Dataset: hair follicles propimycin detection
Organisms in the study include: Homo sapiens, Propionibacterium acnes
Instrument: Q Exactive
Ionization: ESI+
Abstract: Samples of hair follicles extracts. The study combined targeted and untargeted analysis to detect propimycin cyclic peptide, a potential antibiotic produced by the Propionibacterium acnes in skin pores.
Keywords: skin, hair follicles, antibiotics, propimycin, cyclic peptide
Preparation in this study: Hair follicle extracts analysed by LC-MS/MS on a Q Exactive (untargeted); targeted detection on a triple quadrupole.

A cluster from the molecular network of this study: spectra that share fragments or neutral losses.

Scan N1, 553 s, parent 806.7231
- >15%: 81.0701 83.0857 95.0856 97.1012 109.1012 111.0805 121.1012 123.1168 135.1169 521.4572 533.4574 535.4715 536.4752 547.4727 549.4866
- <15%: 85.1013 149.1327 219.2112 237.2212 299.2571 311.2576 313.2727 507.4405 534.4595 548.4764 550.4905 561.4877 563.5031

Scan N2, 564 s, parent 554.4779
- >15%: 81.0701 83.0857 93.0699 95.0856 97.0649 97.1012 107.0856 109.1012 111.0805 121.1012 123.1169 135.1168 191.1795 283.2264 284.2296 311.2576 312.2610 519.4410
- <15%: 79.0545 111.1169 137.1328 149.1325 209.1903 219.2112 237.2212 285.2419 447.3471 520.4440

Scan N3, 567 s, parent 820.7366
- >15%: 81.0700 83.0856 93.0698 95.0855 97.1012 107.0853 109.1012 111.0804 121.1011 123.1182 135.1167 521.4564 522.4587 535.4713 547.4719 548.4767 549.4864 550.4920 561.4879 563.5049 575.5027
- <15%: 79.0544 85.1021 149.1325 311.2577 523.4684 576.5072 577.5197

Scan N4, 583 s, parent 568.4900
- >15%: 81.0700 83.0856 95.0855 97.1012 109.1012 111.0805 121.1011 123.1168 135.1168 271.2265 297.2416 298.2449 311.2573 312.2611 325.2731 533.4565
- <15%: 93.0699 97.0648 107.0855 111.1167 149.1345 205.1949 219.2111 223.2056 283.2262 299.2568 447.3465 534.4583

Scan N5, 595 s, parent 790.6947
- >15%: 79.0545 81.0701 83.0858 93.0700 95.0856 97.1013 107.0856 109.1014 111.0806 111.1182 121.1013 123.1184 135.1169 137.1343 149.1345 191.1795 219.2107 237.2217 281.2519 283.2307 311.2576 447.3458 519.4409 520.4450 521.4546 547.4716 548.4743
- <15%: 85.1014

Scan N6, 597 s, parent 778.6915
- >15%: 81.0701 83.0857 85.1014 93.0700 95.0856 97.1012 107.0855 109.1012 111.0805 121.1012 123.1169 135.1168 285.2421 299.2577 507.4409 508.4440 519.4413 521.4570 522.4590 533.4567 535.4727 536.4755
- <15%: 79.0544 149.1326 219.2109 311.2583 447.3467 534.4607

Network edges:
N6 to N1: +28.0316, +C2H4
N6 to N3: +42.0451, +C3H6
N6 to N5: +12.0032, +C
N4 to N6: +210.2015, +C14H26O
N2 to N6: +224.2136, +C15H28O

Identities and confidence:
N6: Lipid: TG 45:2 (C48H88O6, [M+NH4]+). Sum composition; the individual chains are not resolved.
N1: [M+NH4]+ of TG 47:2, C50H92O6 (rule-based lipid annotation). Only the total of carbons and double bonds is known.
N3: [M+NH4]+ of TG 48:2, C51H94O6 (rule-based lipid annotation). Sum composition; the individual chains are not resolved.
N5: The ion is C49H92NO6+.
N4: Likely formula C34H62O5 ([M+NH4]+, ion C34H66NO5+). Likely class: Glycerolipids.
N2: Lipid: DG 14:1_16:1 (C33H60O5, [M+NH4]+). Chain lengths come from the fragments; sn-positions and double-bond positions are open.
